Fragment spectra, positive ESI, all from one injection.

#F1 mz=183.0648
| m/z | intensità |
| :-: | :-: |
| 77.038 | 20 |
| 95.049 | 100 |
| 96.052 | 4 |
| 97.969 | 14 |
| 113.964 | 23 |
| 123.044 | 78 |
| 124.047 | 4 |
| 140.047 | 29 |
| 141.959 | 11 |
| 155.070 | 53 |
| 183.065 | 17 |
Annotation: C9H10O4, seen as [M+H]+. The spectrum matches Syringaldehyde, COc1cc(C=O)cc(OC)c1O (MSI level 2). No standard was run, so an isomer is possible. (Benzenoids > Phenols). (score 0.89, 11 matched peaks). RT 500 s.
Assigned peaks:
- 77.038 C6H5+ phenyl
- 95.049 C6H7O+ (loss of C3H4O3)
- 123.044 C7H7O2+ (loss of C2H4O2)
- 140.047 C7H8O3+•
- 155.070 C8H11O3+ (loss of CO)
- 183.065 C9H11O4+ precursor

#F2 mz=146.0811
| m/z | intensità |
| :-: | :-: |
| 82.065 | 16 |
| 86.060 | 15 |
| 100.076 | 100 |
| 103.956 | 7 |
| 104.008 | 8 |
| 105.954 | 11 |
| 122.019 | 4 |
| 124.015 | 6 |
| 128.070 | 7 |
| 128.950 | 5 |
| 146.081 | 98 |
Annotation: C6H12NO3+; most likely C6H11NO3 as [M+H]+. No structure assigned. Class: Carboxylic acids and derivatives. Confidence 0.97. RT 503 s.
Assigned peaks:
- 82.065 C5H8N+ (loss of CH2O2 + H2O)
- 86.060 C4H8NO+ (loss of C2H4O2)
- 100.076 C5H10NO+ (loss of CH2O2)
- 128.070 C6H10NO2+ (loss of H2O)
- 146.081 C6H12NO3+ precursor
Possible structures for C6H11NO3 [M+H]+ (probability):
- CN1CC(O)CC1C(=O)O 7%
- O=C(O)C1CCC(O)CN1 6%
- not listed 87%

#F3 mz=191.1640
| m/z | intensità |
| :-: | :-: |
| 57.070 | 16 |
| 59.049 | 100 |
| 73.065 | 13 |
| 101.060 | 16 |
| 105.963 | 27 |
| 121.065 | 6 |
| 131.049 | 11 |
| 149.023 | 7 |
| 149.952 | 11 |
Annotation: C10H23O3+; most likely C10H22O3 as [M+H]+. No structure assigned. Class: Organooxygen compounds. Confidence 0.91. RT 504 s.
Assigned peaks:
- 57.070 C4H9+ (loss of C6H14O3)
- 59.049 C3H7O+ (loss of C7H16O2)
- 73.065 C4H9O+ (loss of C6H14O2)
- 101.060 C5H9O2+ (loss of C5H14O)
Possible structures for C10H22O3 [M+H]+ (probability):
- 1-(1-butoxypropan-2-yloxy)propan-2-ol, CCCCOCC(C)OCC(C)O 20%
- 2-(2-butoxypropoxy)propan-1-ol, CCCCOC(C)COC(C)CO 4%
- not listed 76%

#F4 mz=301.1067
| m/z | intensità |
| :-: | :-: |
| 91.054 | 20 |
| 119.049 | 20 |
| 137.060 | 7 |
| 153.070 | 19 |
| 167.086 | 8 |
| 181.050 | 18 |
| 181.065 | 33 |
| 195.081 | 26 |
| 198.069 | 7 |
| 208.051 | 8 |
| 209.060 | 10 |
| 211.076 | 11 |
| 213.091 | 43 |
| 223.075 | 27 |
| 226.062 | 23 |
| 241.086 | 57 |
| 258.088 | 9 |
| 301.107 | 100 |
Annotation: The ion is C17H17O5+. Confidence 0.99. RT 506 s.
Assigned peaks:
- 91.054 C7H7+
- 119.049 C8H7O+ (loss of C9H10O4)
- 137.060 C8H9O2+ (loss of C9H8O3)
- 153.070 C12H9+ (loss of C5H8O5)
- 167.086 C13H11+ (loss of C4H6O5)
- 181.050 C9H9O4+ (loss of C8H8O)
- 181.065 C13H9O+ (loss of C4H8O4)
- 195.081 C14H11O+ (loss of C3H6O4)
- 208.051 C14H8O2+•
- 209.060 C14H9O2+ (loss of C3H8O3)
- 211.076 C14H11O2+ (loss of C3H6O3)
- 213.091 C14H13O2+ (loss of C3H4O3)
- 223.075 C15H11O2+ (loss of C2H6O3)
- 226.062 C14H10O3+•
- 241.086 C15H13O3+ (loss of C2H4O2)
- 258.088 C15H14O4+•
- 301.107 C17H17O5+ precursor

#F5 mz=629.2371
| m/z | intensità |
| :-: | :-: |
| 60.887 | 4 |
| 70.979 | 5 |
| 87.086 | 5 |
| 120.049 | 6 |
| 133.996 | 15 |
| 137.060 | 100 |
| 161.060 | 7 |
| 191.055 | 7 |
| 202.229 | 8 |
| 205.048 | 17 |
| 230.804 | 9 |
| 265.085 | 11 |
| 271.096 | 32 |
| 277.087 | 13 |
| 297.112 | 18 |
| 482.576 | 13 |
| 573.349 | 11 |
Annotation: No confident match or formula. RT 507 s.

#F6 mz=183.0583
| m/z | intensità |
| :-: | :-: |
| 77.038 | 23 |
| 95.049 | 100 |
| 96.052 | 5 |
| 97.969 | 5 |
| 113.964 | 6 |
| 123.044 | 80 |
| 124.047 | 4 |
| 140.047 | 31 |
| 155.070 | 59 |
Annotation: Unassigned. RT 510 s.

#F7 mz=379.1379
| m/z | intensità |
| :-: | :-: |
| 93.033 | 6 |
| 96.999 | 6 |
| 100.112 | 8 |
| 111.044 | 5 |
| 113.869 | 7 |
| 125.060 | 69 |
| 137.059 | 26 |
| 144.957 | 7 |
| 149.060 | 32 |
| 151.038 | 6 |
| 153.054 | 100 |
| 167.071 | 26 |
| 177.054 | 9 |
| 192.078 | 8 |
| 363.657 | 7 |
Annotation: C19H23O8+; most likely C19H22O8 as [M+H]+. No structure assigned. Confidence 0.95. RT 512 s.
Assigned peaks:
- 93.033 C6H5O+
- 111.044 C6H7O2+
- 125.060 C7H9O2+
- 137.059 C8H9O2+
- 149.060 C9H9O2+
- 151.038 C8H7O3+
- 153.054 C8H9O3+
- 167.071 C9H11O3+
- 177.054 C10H9O3+

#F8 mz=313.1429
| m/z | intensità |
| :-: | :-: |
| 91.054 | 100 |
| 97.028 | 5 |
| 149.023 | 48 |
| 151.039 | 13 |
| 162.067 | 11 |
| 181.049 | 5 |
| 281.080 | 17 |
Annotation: Benzyl butyl phthalate, CCCCOC(=O)c1ccccc1C(=O)OCc1ccccc1 or a close isomer (C19H20O4, [M+H]+). Class: Benzene and substituted derivatives. Confidence 0.94. RT 513 s.
Assigned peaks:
- 91.054 C7H7+
- 97.028 C5H5O2+
- 149.023 C8H5O3+ (loss of C11H16O)
- 151.039 C8H7O3+ (loss of C11H14O)
- 162.067 C10H10O2+•
- 181.049 C9H9O4+ (loss of C10H12)
Possible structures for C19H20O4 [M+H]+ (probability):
- Benzyl butyl phthalate, CCCCOC(=O)c1ccccc1C(=O)OCc1ccccc1 46%
- not listed 54%

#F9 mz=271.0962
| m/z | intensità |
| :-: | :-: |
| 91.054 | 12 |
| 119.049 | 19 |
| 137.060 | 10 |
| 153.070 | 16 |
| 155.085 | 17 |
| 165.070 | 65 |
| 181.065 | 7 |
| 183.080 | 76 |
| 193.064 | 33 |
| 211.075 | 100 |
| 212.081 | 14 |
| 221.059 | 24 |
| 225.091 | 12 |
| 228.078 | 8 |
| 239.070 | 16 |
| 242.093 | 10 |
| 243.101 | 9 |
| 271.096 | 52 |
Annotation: The ion is C16H15O4+. Class: Stilbenes. Confidence 1.00. RT 516 s.
Assigned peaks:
- 91.054 C7H7+ (loss of C9H8O4)
- 119.049 C8H7O+ (loss of C8H8O3)
- 137.060 C8H9O2+ (loss of C8H6O2)
- 153.070 C12H9+ (loss of C4H6O4)
- 155.085 C12H11+ (loss of C4H4O4)
- 165.070 C13H9+ (loss of C3H6O4)
- 181.065 C13H9O+ (loss of C3H6O3)
- 183.080 C13H11O+ (loss of C3H4O3)
- 193.064 C14H9O+ (loss of C2H6O3)
- 211.075 C14H11O2+ (loss of C2H4O2)
- 221.059 C15H9O2+ (loss of CH6O2)
- 225.091 C15H13O2+ (loss of CH2O2)
- 239.070 C15H11O3+ (loss of CH4O)
- 242.093 C15H14O3+•
- 243.101 C15H15O3+ (loss of CO)
- 271.096 C16H15O4+ precursor

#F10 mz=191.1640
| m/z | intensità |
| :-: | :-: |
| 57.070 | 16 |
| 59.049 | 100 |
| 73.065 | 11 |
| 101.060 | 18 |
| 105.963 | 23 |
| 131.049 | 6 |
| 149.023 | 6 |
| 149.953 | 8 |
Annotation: C10H23O3+; most likely C10H22O3 as [M+H]+. No structure assigned. Class: Organooxygen compounds. Confidence 0.92. RT 516 s.
Assigned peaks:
- 57.070 C4H9+ (loss of C6H14O3)
- 59.049 C3H7O+ (loss of C7H16O2)
- 73.065 C4H9O+ (loss of C6H14O2)
- 101.060 C5H9O2+ (loss of C5H14O)
Possible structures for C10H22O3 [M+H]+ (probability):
- 1-(1-butoxypropan-2-yloxy)propan-2-ol, CCCCOCC(C)OCC(C)O 20%
- 2-(2-butoxypropoxy)propan-1-ol, CCCCOC(C)COC(C)CO 4%
- not listed 76%

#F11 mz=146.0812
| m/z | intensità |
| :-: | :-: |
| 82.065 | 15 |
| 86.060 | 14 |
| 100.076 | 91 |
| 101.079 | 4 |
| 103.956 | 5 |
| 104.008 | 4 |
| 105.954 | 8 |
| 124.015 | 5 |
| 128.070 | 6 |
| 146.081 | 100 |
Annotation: C6H12NO3+; most likely C6H11NO3 as [M+H]+. No structure assigned. Class: Carboxylic acids and derivatives. Confidence 0.97. RT 516 s.
Assigned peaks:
- 82.065 C5H8N+ (loss of CH2O2 + H2O)
- 86.060 C4H8NO+ (loss of C2H4O2)
- 100.076 C5H10NO+ (loss of CH2O2)
- 128.070 C6H10NO2+ (loss of H2O)
- 146.081 C6H12NO3+ precursor
Possible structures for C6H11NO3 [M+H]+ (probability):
- CN1CC(O)CC1C(=O)O 7%
- O=C(O)C1CCC(O)CN1 6%
- not listed 87%

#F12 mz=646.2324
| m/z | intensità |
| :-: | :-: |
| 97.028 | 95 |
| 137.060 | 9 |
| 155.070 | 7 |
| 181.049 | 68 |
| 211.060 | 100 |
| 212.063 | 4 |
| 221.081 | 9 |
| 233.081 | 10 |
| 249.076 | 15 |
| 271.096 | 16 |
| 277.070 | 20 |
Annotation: C28H40NO16+; most likely C28H36O16 as [M+NH4]+. No structure assigned. Class: Tannins. Confidence 0.99. RT 518 s.
Assigned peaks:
- 97.028 C5H5O2+
- 137.060 C8H9O2+
- 155.070 C8H11O3+
- 181.049 C9H9O4+
- 211.060 C10H11O5+
- 221.081 C12H13O4+
- 233.081 C13H13O4+
- 249.076 C13H13O5+
- 271.096 C16H15O4+
- 277.070 C14H13O6+

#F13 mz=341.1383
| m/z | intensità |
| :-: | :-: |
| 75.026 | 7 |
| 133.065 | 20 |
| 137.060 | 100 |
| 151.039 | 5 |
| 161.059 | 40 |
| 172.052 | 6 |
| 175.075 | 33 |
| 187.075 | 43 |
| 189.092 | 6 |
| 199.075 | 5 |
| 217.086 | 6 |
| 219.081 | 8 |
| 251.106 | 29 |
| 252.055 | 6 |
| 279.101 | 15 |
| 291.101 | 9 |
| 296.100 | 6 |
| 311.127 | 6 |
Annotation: The ion is C20H21O5+. Confidence 1.00. RT 520 s.
Assigned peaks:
- 133.065 C9H9O+
- 137.060 C8H9O2+
- 151.039 C8H7O3+ (loss of C12H14O2)
- 161.059 C10H9O2+ (loss of C10H12O3)
- 175.075 C11H11O2+ (loss of C9H10O3)
- 187.075 C12H11O2+ (loss of C8H10O3)
- 189.092 C12H13O2+ (loss of C8H8O3)
- 199.075 C13H11O2+ (loss of C7H10O3)
- 217.086 C13H13O3+ (loss of C7H8O2)
- 219.081 C16H11O+ (loss of C4H10O4)
- 251.106 C17H15O2+ (loss of C3H6O3)
- 279.101 C18H15O3+ (loss of C2H6O2)
- 291.101 C19H15O3+ (loss of CH6O2)
- 311.127 C19H19O4+ (loss of CH2O)

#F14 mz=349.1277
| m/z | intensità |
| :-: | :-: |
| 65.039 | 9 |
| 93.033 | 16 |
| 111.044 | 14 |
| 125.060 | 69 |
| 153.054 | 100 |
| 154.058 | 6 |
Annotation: C18H21O7+; most likely C18H20O7 as [M+H]+. No structure assigned. Confidence 0.86. RT 521 s.
Assigned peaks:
- 65.039 C5H5+
- 93.033 C6H5O+
- 111.044 C6H7O2+
- 125.060 C7H9O2+
- 153.054 C8H9O3+ (loss of C10H12O4)
Possible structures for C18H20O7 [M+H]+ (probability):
- COc1cc(C(O)C(CO)Oc2ccc(C=O)cc2OC)ccc1O 17%
- COc1cc(C2Oc3cc(CO)cc(OC)c3OC2CO)ccc1O 5%
- not listed 78%

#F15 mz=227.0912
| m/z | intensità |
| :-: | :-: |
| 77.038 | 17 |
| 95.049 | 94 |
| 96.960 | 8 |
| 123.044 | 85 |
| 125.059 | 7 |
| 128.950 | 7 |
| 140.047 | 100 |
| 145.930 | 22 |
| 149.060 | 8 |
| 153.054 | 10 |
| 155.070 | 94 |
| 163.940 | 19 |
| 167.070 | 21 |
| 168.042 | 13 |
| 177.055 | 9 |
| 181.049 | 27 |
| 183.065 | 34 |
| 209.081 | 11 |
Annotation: The ion is C11H15O5+. Confidence 1.00. RT 521 s.
Assigned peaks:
- 77.038 C6H5+ (loss of C5H10O5)
- 95.049 C6H7O+ (loss of C5H8O4)
- 123.044 C7H7O2+ (loss of C4H8O3)
- 125.059 C7H9O2+ (loss of C4H6O3)
- 140.047 C7H8O3+•
- 149.060 C9H9O2+ (loss of C2H6O3)
- 153.054 C8H9O3+ (loss of C3H6O2)
- 155.070 C8H11O3+ (loss of C3H4O2)
- 167.070 C9H11O3+ (loss of C2H4O2)
- 168.042 C8H8O4+•
- 177.055 C10H9O3+ (loss of CH6O2)
- 181.049 C9H9O4+ (loss of C2H6O)
- 183.065 C9H11O4+ (loss of C2H4O)
- 209.081 C11H13O4+ (loss of H2O)

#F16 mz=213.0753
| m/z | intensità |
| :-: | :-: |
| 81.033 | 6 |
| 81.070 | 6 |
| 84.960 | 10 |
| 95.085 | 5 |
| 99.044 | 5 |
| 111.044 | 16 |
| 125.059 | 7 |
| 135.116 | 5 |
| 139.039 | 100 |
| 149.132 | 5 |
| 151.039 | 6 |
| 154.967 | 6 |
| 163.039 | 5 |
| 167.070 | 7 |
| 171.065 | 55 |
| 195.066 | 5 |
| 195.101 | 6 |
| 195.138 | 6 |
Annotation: C10H13O5+; most likely C10H12O5 as [M+H]+. No structure assigned. Confidence 0.84. RT 524 s.
Assigned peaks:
- 81.033 C5H5O+ (loss of C5H8O4)
- 81.070 C6H9+ (loss of C4H4O5)
- 95.085 C7H11+ (loss of C3H2O5)
- 99.044 C5H7O2+ (loss of C5H6O3)
- 111.044 C6H7O2+ (loss of C4H6O3)
- 125.059 C7H9O2+ (loss of C3H4O3)
- 139.039 C7H7O3+ (loss of C3H6O2)
- 151.039 C8H7O3+ (loss of C2H6O2)
- 163.039 C9H7O3+ (loss of CH6O2)
- 167.070 C9H11O3+ (loss of CH2O2)
- 171.065 C8H11O4+ (loss of C2H2O)
- 195.066 C10H11O4+ (loss of H2O)

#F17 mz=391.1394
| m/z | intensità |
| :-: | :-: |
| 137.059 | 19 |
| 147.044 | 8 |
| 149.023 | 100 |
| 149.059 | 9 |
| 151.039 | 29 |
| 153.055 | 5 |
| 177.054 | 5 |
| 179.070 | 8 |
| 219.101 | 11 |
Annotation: C20H23O8+; most likely C20H22O8 as [M+H]+. No structure assigned. Confidence 0.95. RT 525 s.
Assigned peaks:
- 137.059 C8H9O2+
- 147.044 C9H7O2+
- 149.023 C8H5O3+
- 149.059 C9H9O2+
- 151.039 C8H7O3+
- 153.055 C8H9O3+
- 177.054 C10H9O3+
- 179.070 C10H11O3+
- 219.101 C13H15O3+ (loss of C7H8O5)

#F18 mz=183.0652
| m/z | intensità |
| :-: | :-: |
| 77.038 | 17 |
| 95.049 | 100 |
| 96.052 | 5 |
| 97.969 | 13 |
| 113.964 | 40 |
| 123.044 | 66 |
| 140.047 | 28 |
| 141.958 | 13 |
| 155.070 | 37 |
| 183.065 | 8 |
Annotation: The ion is C9H11O4+. Class: Phenols. Confidence 1.00. RT 525 s.
Assigned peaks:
- 77.038 C6H5+ (loss of C3H6O4)
- 95.049 C6H7O+ (loss of C3H4O3)
- 123.044 C7H7O2+ (loss of C2H4O2)
- 140.047 C7H8O3+•
- 155.070 C8H11O3+ (loss of CO)
- 183.065 C9H11O4+ precursor

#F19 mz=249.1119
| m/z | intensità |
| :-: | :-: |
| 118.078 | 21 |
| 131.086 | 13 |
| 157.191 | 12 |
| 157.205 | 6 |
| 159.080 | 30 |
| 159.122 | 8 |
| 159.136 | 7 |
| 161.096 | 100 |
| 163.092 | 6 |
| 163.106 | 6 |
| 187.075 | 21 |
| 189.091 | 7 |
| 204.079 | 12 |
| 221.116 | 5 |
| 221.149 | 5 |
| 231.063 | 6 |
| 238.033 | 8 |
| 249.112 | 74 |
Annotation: The ion is C14H17O4+. Confidence 0.99. RT 526 s.
Assigned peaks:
- 118.078 C9H10+•
- 131.086 C10H11+ (loss of C4H6O4)
- 159.080 C11H11O+ (loss of C3H6O3)
- 161.096 C11H13O+ (loss of C3H4O3)
- 187.075 C12H11O2+ (loss of C2H6O2)
- 189.091 C12H13O2+ (loss of C2H4O2)
- 204.079 C12H12O3+•
- 221.116 C13H17O3+ (loss of CO)
- 249.112 C14H17O4+ precursor
Possible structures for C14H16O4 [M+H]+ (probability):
- COC(=O)C1(C)CCc2cc(OC)ccc2C1=O 11%
- not listed 89%

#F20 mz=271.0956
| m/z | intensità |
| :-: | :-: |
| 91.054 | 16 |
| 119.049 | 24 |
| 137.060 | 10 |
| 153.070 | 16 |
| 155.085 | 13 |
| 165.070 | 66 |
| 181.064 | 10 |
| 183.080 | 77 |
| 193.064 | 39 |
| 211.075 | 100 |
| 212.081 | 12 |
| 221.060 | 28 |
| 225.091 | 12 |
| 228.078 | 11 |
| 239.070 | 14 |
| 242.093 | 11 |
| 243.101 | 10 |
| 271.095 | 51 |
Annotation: The ion is C16H15O4+. Class: Stilbenes. Confidence 1.00. RT 526 s.
Assigned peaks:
- 91.054 C7H7+ (loss of C9H8O4)
- 119.049 C8H7O+ (loss of C8H8O3)
- 137.060 C8H9O2+ (loss of C8H6O2)
- 153.070 C12H9+ (loss of C4H6O4)
- 155.085 C12H11+ (loss of C4H4O4)
- 165.070 C13H9+ (loss of C3H6O4)
- 181.064 C13H9O+ (loss of C3H6O3)
- 183.080 C13H11O+ (loss of C3H4O3)
- 193.064 C14H9O+ (loss of C2H6O3)
- 211.075 C14H11O2+ (loss of C2H4O2)
- 221.060 C15H9O2+ (loss of CH6O2)
- 225.091 C15H13O2+ (loss of CH2O2)
- 228.078 C14H12O3+•
- 239.070 C15H11O3+ (loss of CH4O)
- 242.093 C15H14O3+•
- 243.101 C15H15O3+ (loss of CO)
- 271.095 C16H15O4+ precursor

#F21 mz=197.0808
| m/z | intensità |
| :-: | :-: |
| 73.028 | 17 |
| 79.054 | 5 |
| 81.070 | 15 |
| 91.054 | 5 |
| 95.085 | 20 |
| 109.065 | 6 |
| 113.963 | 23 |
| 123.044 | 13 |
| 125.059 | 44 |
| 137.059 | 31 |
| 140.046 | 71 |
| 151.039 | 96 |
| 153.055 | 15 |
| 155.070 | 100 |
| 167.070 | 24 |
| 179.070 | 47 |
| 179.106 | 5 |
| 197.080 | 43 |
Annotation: C10H13O4+; most likely C10H12O4 as [M+H]+. No structure assigned. Confidence 0.81. RT 527 s.
Assigned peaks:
- 73.028 C3H5O2+ (loss of C7H8O2)
- 79.054 C6H7+ (loss of C4H6O4)
- 81.070 C6H9+ (loss of C4H4O4)
- 91.054 C7H7+ (loss of C3H6O4)
- 95.085 C7H11+ (loss of C3H2O4)
- 109.065 C7H9O+ (loss of C3H4O3)
- 123.044 C7H7O2+ (loss of C3H6O2)
- 125.059 C7H9O2+ (loss of C3H4O2)
- 137.059 C8H9O2+ (loss of C2H4O2)
- 140.046 C7H8O3+•
- 151.039 C8H7O3+ (loss of C2H6O)
- 153.055 C8H9O3+ (loss of C2H4O)
- 155.070 C8H11O3+ (loss of C2H2O)
- 167.070 C9H11O3+ (loss of CH2O)
- 179.070 C10H11O3+ (loss of H2O)
- 197.080 C10H13O4+ precursor

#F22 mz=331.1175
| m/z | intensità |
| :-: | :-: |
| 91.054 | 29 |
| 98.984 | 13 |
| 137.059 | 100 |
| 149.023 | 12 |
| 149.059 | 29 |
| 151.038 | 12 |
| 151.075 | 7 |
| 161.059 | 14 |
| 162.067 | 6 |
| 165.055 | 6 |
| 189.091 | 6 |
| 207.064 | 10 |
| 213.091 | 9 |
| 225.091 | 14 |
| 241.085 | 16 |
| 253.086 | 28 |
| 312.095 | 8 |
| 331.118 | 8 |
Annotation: C18H19O6+; most likely C18H18O6 as [M+H]+. No structure assigned. Confidence 0.87. RT 527 s.
Assigned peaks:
- 91.054 C7H7+
- 137.059 C8H9O2+ (loss of C10H10O4)
- 149.023 C8H5O3+ (loss of C10H14O3)
- 149.059 C9H9O2+ (loss of C9H10O4)
- 151.038 C8H7O3+ (loss of C10H12O3)
- 151.075 C9H11O2+ (loss of C9H8O4)
- 161.059 C10H9O2+ (loss of C8H10O4)
- 165.055 C9H9O3+ (loss of C9H10O3)
- 189.091 C12H13O2+ (loss of C6H6O4)
- 207.064 C11H11O4+ (loss of C7H8O2)
- 213.091 C14H13O2+ (loss of C4H6O4)
- 225.091 C15H13O2+ (loss of C3H6O4)
- 241.085 C15H13O3+ (loss of C3H6O3)
- 253.086 C16H13O3+ (loss of C2H6O3)
- 331.118 C18H19O6+ precursor

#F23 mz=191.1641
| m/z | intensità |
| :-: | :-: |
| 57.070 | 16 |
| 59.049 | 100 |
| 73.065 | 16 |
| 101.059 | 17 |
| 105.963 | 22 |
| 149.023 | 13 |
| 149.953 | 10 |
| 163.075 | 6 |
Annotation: C10H23O3+; most likely C10H22O3 as [M+H]+. No structure assigned. Class: Organooxygen compounds. Confidence 0.92. RT 527 s.
Assigned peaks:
- 57.070 C4H9+ (loss of C6H14O3)
- 59.049 C3H7O+ (loss of C7H16O2)
- 73.065 C4H9O+ (loss of C6H14O2)
- 101.059 C5H9O2+ (loss of C5H14O)
Possible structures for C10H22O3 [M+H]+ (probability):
- 1-(1-butoxypropan-2-yloxy)propan-2-ol, CCCCOCC(C)OCC(C)O 20%
- 2-(2-butoxypropoxy)propan-1-ol, CCCCOC(C)COC(C)CO 4%
- not listed 76%

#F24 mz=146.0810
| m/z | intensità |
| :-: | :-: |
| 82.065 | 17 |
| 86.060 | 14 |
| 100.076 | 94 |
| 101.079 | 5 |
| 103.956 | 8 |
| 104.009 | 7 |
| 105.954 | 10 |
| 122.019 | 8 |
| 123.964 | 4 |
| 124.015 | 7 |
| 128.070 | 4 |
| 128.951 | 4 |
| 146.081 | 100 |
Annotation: C6H12NO3+; most likely C6H11NO3 as [M+H]+. No structure assigned. Class: Carboxylic acids and derivatives. Confidence 0.97. RT 528 s.
Assigned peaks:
- 82.065 C5H8N+ (loss of CH2O2 + H2O)
- 86.060 C4H8NO+ (loss of C2H4O2)
- 100.076 C5H10NO+ (loss of CH2O2)
- 128.070 C6H10NO2+ (loss of H2O)
- 146.081 C6H12NO3+ precursor
Possible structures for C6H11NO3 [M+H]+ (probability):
- CN1CC(O)CC1C(=O)O 7%
- O=C(O)C1CCC(O)CN1 6%
- not listed 87%

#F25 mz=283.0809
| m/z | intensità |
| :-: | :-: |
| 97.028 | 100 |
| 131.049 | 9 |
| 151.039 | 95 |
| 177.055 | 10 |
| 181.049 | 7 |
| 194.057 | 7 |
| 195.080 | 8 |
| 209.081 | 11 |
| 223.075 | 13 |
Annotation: The ion is C13H15O7+. Confidence 0.97. RT 529 s.
Assigned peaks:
- 97.028 C5H5O2+ (loss of C8H10O5)
- 131.049 C9H7O+ (loss of C4H8O6)
- 151.039 C8H7O3+ (loss of C5H8O4)
- 177.055 C10H9O3+ (loss of C3H6O4)
- 181.049 C9H9O4+ (loss of C4H6O3)
- 209.081 C11H13O4+ (loss of C2H2O3)
Possible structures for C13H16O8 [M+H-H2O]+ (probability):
- COc1cc(C(=O)OCC2(O)COC(O)C2O)ccc1O (in silico) 12%
- not listed 88%

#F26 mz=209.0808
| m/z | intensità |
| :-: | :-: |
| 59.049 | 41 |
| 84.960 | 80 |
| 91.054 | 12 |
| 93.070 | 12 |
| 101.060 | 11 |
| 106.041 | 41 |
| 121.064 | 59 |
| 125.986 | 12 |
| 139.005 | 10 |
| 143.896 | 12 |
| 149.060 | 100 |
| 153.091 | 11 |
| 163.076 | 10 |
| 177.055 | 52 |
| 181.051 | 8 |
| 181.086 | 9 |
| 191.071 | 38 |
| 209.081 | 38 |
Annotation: The ion is C11H13O4+. Confidence 1.00. RT 531 s.
Assigned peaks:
- 59.049 C3H7O+ (loss of C8H6O3)
- 91.054 C7H7+ (loss of C4H6O4)
- 93.070 C7H9+ (loss of C4H4O4)
- 101.060 C5H9O2+ (loss of C6H4O2)
- 106.041 C7H6O+•
- 121.064 C8H9O+ (loss of C3H4O3)
- 149.060 C9H9O2+ (loss of C2H4O2)
- 153.091 C9H13O2+ (loss of C2O2)
- 163.076 C10H11O2+ (loss of CH2O2)
- 177.055 C10H9O3+ (loss of CH4O)
- 181.086 C10H13O3+ (loss of CO)
- 191.071 C11H11O3+ (loss of H2O)
- 209.081 C11H13O4+ precursor
Possible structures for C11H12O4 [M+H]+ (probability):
- Sinapaldehyde, COc1cc(C=CC=O)cc(OC)c1O 19%
- Methyl ferulate, COC(=O)C=Cc1ccc(O)c(OC)c1 6%
- not listed 75%

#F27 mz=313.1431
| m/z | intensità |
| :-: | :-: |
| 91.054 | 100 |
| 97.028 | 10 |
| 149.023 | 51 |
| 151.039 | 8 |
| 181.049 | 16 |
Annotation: Benzyl butyl phthalate, CCCCOC(=O)c1ccccc1C(=O)OCc1ccccc1 or a close isomer (C19H20O4, [M+H]+). Class: Benzene and substituted derivatives. Confidence 0.95. RT 535 s.
Assigned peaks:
- 91.054 C7H7+
- 97.028 C5H5O2+
- 149.023 C8H5O3+ (loss of C11H16O)
- 151.039 C8H7O3+ (loss of C11H14O)
- 181.049 C9H9O4+ (loss of C10H12)
Possible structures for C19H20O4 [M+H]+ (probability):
- Benzyl butyl phthalate, CCCCOC(=O)c1ccccc1C(=O)OCc1ccccc1 47%
- not listed 53%

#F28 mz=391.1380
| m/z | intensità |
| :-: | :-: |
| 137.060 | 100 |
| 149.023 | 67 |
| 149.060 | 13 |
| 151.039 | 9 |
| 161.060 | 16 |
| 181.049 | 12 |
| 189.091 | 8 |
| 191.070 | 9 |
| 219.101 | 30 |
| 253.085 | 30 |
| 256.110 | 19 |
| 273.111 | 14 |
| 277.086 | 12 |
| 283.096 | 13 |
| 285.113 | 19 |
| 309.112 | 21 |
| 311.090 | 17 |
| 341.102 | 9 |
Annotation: C20H23O8+; most likely C20H22O8 as [M+H]+. No structure assigned. Confidence 0.95. RT 535 s.
Assigned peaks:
- 137.060 C8H9O2+
- 149.023 C8H5O3+
- 149.060 C9H9O2+
- 151.039 C8H7O3+
- 161.060 C10H9O2+
- 181.049 C9H9O4+
- 189.091 C12H13O2+
- 191.070 C11H11O3+
- 219.101 C13H15O3+ (loss of C7H8O5)
- 253.085 C16H13O3+ (loss of C4H10O5)
- 256.110 C16H16O3+•
- 273.111 C16H17O4+ (loss of C4H6O4)
- 277.086 C18H13O3+ (loss of C2H10O5)
- 283.096 C17H15O4+ (loss of C3H8O4)
- 285.113 C17H17O4+ (loss of C3H6O4)
- 309.112 C19H17O4+ (loss of CH6O4)
- 311.090 C18H15O5+ (loss of C2H8O3)
- 341.102 C19H17O6+ (loss of CH6O2)

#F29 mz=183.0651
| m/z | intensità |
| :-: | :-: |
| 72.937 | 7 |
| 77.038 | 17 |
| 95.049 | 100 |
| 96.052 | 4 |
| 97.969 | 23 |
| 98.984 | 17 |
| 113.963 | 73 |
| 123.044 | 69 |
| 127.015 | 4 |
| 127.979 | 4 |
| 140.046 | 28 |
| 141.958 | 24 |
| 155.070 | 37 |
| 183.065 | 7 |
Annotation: C9H11O4+; most likely C9H10O4 as [M+H]+. No structure assigned. Class: Phenols. Confidence 0.99. RT 536 s.
Assigned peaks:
- 77.038 C6H5+ (loss of C3H6O4)
- 95.049 C6H7O+ (loss of C3H4O3)
- 123.044 C7H7O2+ (loss of C2H4O2)
- 140.046 C7H8O3+•
- 155.070 C8H11O3+ (loss of CO)
- 183.065 C9H11O4+ precursor
Possible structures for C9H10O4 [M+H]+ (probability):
- Syringaldehyde, COc1cc(C=O)cc(OC)c1O 38%
- not listed 62%

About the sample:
Listed for the study as a whole: Aspergillaceae sp., Meruliaceae sp.
Acquired on: Q Exactive Plus
Material: unwetted wood shavings
Extract: 50/50 methanol/water
Dataset: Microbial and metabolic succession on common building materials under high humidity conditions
Keywords: metabolomics, built environment, wood
